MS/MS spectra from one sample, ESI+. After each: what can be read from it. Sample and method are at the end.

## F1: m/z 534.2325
over 33%: 137.0595 [C8H9O2+]; 271.0959 [C16H15O4+]
8 to 33%: 149.0595 [C9H9O2+]; 285.1114 [C17H17O4+]; 297.1115 [C18H17O4+]
up to 8%: 107.0489; 119.0488; 133.0645; 135.0439 [C8H7O2+]; 138.0629; 147.0438 [C9H7O2+]; 151.0752; 161.0593 [C10H9O2+]; 162.0675; 167.0700 [C9H11O3+]; 179.0701 [C10H11O3+]; 221.0595; 253.0860; 265.0853 [C17H13O3+]; 272.0996; 273.1118; 315.1220 [C18H19O5+]
Assignment: C27H36NO10+; most likely C27H32O10 as [M+NH4]+. No structure assigned. Likely class: Dibenzylbutane lignans. Confidence 0.98. tR 477 s.
Ranked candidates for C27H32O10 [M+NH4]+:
COc1cc(C(O)C(CO)Oc2ccc(C(O)C(CO)c3ccc(O)c(OC)c3)cc2OC)ccc1O, p=0.44
COc1cc(C(O)C(CO)Oc2ccc(C(O)C(CO)Oc3ccccc3OC)cc2OC)ccc1O, p=0.06
not listed, p=0.50

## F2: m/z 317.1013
over 33%: 107.0489 [C7H7O+]
8 to 33%: 119.0489 [C8H7O+]; 137.0596 [C8H9O2+]; 147.0438 [C9H7O2+]; 179.0339 [C9H7O4+]; 253.0856 [C16H13O3+ (CH2O2 + H2O lost)]; 281.1169
up to 8%: 108.0524; 123.0439; 131.0490; 135.0439 [C8H7O2+]; 151.0750 [C9H11O2+]; 159.0438 [C10H7O2+]; 177.0546 [C10H9O3+]; 193.0500; 207.0807; 225.0908 [C15H13O2+ (C2H4O4 lost)]; 235.0749; 267.1007; 271.0959; 299.1273
Assignment: C17H17O6+; most likely C17H16O6 as [M+H]+. No structure assigned. Confidence 0.78. tR 478 s.

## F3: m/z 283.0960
over 33%: 97.0281 [C5H5O2+]; 151.0388 [C8H7O3+]; 251.0696 [C16H11O3+ (CH4O lost)]
8 to 33%: 195.0803 [C14H11O+ (C3H4O3 lost)]; 209.0801; 223.0747 [C15H11O2+ (C2H4O2 lost)]; 252.0728
up to 8%: 131.9784; 149.8402; 177.0533; 181.0856; 283.0957 [C17H15O4+ (precursor)]
Assignment: Ion formula C17H15O4+; adduct and structure open. Confidence 0.96. tR 481 s.

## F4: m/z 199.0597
over 33%: 128.9504; 140.0465 [C7H8O3+•]; 181.0491 [C9H9O4+ (H2O lost)]
8 to 33%: 69.0698 [C5H9+]; 95.0489 [C6H7O+]; 96.9611; 111.1165; 117.9345; 123.0437 [C7H7O2+ (C2H4O3 lost)]; 135.9450; 155.0700 [C8H11O3+ (CO2 lost)]; 158.9610; 181.0847
up to 8%: 55.9346; 70.9578; 74.0961; 81.0696; 88.9681; 89.9397; 93.0698; 95.0852; 107.0854; 107.9501; 139.0386; 141.0500; 154.0623; 182.0529; 184.0726
Assignment: C9H11O5+; most likely C9H10O5 as [M+H]+. No structure assigned. Confidence 0.98. tR 483 s.
Ranked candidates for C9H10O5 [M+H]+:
Syringic acid, COc1cc(C(=O)O)cc(OC)c1O, p=0.16
3-Hydroxy-4,5-dimethoxybenzoic acid, COc1cc(C(=O)O)cc(O)c1OC, p=0.14
not listed, p=0.70

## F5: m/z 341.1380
over 33%: 137.0594 [C8H9O2+]; 187.0750 [C12H11O2+]; 291.1006 [C19H15O3+ (CH6O2 lost)]
8 to 33%: 107.0490 [C7H7O+]; 177.0546 [C10H9O3+]; 189.0903 [C12H13O2+]; 217.0859 [C13H13O3+]; 263.1069 [C18H15O2+ (C2H6O3 lost)]; 279.1017 [C18H15O3+ (C2H6O2 lost)]; 296.1010; 323.1272 [C20H19O4+ (H2O lost)]
up to 8%: 138.0626; 145.0284; 151.0386; 151.0759; 157.0646; 163.0750; 174.0671; 175.0752 [C11H11O2+]; 199.0751; 202.1545; 231.0809; 248.0826; 259.0749 [C18H11O2+ (C2H10O3 lost)]; 261.0906 [C18H13O2+ (C2H8O3 lost)]; 292.1070; 308.1032; 311.1271
Assignment: Ion formula C20H21O5+; adduct and structure open. Confidence 1.00. tR 483 s.

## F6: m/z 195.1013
over 33%: 107.0490 [C7H7O+ (C4H8O2 lost)]; 124.0517 [C7H8O2+•]; 139.0751 [C8H11O2+ (C3H4O lost)]; 167.0700 [C9H11O3+ (C2H4 lost)]
8 to 33%: 135.0802 [C9H11O+ (C2H4O2 lost)]; 137.0595 [C8H9O2+ (C3H6O lost)]; 163.0751 [C10H11O2+ (CH4O lost)]; 195.1013 [C11H15O3+ (precursor)]
up to 8%: 89.0596; 95.0490; 113.9636; 125.0607; 140.0786; 154.0622; 168.0735; 180.0776
Assignment: C11H15O3+; most likely C11H14O3 as [M+H]+. No structure assigned. Confidence 0.92. tR 484 s.
Ranked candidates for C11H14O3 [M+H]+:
4,5-dimethoxy-2-[(E)-prop-1-enyl]phenol, CC=Cc1cc(OC)c(OC)cc1O, p=0.16
2,4-dimethoxy-6-[(E)-prop-1-enyl]phenol, CC=Cc1cc(OC)cc(OC)c1O, p=0.09
not listed, p=0.75

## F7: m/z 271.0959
over 33%: 165.0698 [C13H9+]; 183.0799 [C13H11O+ (C3H4O3 lost)]; 211.0752 [C14H11O2+ (C2H4O2 lost)]; 271.0956 [C16H15O4+ (precursor)]
8 to 33%: 81.0697 [C6H9+]; 91.0542 [C7H7+]; 109.0649 [C7H9O+]; 119.0492 [C8H7O+]; 153.0701 [C12H9+]; 155.0857 [C12H11+]; 193.0636 [C14H9O+ (C2H6O3 lost)]; 212.0817; 221.0594 [C15H9O2+ (CH6O2 lost)]; 239.0706 [C15H11O3+ (CH4O lost)]
up to 8%: 127.0750; 127.1117; 137.0596 [C8H9O2+]; 141.0701; 159.1466; 161.1131; 181.0645 [C13H9O+ (C3H6O3 lost)]; 207.0446; 208.1356; 214.0892; 225.0915 [C15H13O2+ (CH2O2 lost)]; 228.0785; 242.0936; 243.1018 [C15H15O3+ (CO lost)]
Assignment: Ion formula C16H15O4+; adduct and structure open. Likely class: Stilbenes. Confidence 1.00. tR 484 s.

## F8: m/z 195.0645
over 33%: 139.0751 [C8H11O2+ (C2O2 lost)]; 167.0700 [C9H11O3+ (CO lost)]
8 to 33%: 107.0489 [C7H7O+ (C3H4O3 lost)]; 124.0517 [C7H8O2+•]; 135.9481; 137.0595 [C8H9O2+ (C2H2O2 lost)]; 143.9750; 162.9593; 163.0750; 169.1790; 195.0649 [C10H11O4+ (precursor)]
up to 8%: 129.9922; 132.9197; 135.0802; 135.9361; 139.8745; 140.0786; 157.0621; 158.9916; 160.9571; 162.9435; 164.9829; 164.9997; 166.0266; 168.0732; 168.1235; 169.1960; 178.0680
Assignment: C10H11O4+; most likely C10H10O4 as [M+H]+. No structure assigned. Confidence 0.93. tR 485 s.

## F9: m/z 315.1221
over 33%: 91.0541 [C7H7+]; 92.0574; 137.0595 [C8H9O2+]; 149.0594 [C9H9O2+]; 153.0546 [C8H9O3+]; 199.1121 [C14H15O+]; 265.0856 [C17H13O3+ (CH6O2 lost)]; 300.0638
8 to 33%: 105.0337 [C7H5O+]; 107.0491 [C7H7O+]; 115.9327; 123.0802 [C8H11O+]; 136.0156 [C7H4O3+•]; 139.9815; 149.0231 [C8H5O3+]; 150.0267; 151.0389 [C8H7O3+]; 199.0744 [C13H11O2+]; 237.0910 [C16H13O2+ (C2H6O3 lost)]; 254.0573 [C15H10O4+•]; 259.7525; 282.0525; 285.1150; 297.1119 [C18H17O4+ (H2O lost)]
Assignment: C18H19O5+; most likely C18H18O5 as [M+H]+. No structure assigned. Confidence 0.95. tR 486 s.

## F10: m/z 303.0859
over 33%: 137.0596 [C8H9O2+]; 153.0544 [C8H9O3+]
8 to 33%: 123.0438 [C7H7O2+]; 149.0232 [C8H5O3+]; 275.0911 [C15H15O5+ (CO lost)]
up to 8%: 149.0596; 154.0580
Assignment: C16H15O6+; most likely C16H14O6 as [M+H]+. No structure assigned. Confidence 0.98. tR 486 s.
Ranked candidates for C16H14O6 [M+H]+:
4'-Methoxy-2',3,7-trihydroxyisoflavanone, COc1ccc(C2(O)COc3cc(O)ccc3C2=O)c(O)c1, p=0.10
ferreirin, COc1ccc(C2COc3cc(O)cc(O)c3C2=O)c(O)c1, p=0.04
COc1ccc(C2(O)Cc3ccc(O)cc3OC2=O)c(O)c1, p=0.04
not listed, p=0.82

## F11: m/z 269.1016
over 33%: 177.0543 [C10H9O3+ (C3H8O3 lost)]
8 to 33%: 145.0282 [C9H5O2+]; 147.0439 [C9H7O2+]; 180.0414 [C9H8O4+•]; 195.0649 [C10H11O4+ (C3H6O2 lost)]
up to 8%: 57.0337 [C3H5O+]; 75.0440; 91.0541; 117.0332 [C8H5O+]; 119.0491; 149.0594; 153.0544 [C8H9O3+]; 163.0385 [C9H7O3+]; 178.0578; 181.0486; 193.0492 [C10H9O4+ (C3H8O2 lost)]
Assignment: C13H17O6+; most likely C13H16O6 as [M+H]+. No structure assigned. Likely class: Cinnamic acids and derivatives. Confidence 0.96. tR 491 s.
Ranked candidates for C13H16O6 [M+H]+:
COc1cc(C=CC(=O)O)ccc1OCC(O)CO, p=0.14
not listed, p=0.86

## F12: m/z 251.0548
over 33%: 119.0490 [C8H7O+]; 147.0438 [C9H7O2+]; 177.0545 [C10H9O3+ (C2H2O3 lost)]
8 to 33%: 59.0491; 91.0542 [C7H7+]; 120.0572 [C8H8O+•]; 145.0281 [C9H5O2+]; 149.0230 [C8H5O3+]; 152.0468 [C8H8O3+•]; 161.0957; 162.0997; 179.0699 [C10H11O3+ (C2O3 lost)]; 181.0498 [C9H9O4+ (C3H2O2 lost)]; 193.0496 [C10H9O4+ (C2H2O2 lost)]; 251.0540 [C12H11O6+ (precursor)]
up to 8%: 85.0213; 103.0543; 133.0646 [C9H9O+]; 137.0595 [C8H9O2+]; 149.0591; 153.0546; 163.0752; 167.0685; 175.9410; 178.0587; 194.0569; 205.0491; 233.0811
Assignment: C12H11O6+; most likely C12H10O6 as [M+H]+. No structure assigned. Confidence 0.84. tR 491 s.

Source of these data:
Listed for the study as a whole: Aspergillaceae sp., Meruliaceae sp.
Instrument: Q Exactive Plus
Preparation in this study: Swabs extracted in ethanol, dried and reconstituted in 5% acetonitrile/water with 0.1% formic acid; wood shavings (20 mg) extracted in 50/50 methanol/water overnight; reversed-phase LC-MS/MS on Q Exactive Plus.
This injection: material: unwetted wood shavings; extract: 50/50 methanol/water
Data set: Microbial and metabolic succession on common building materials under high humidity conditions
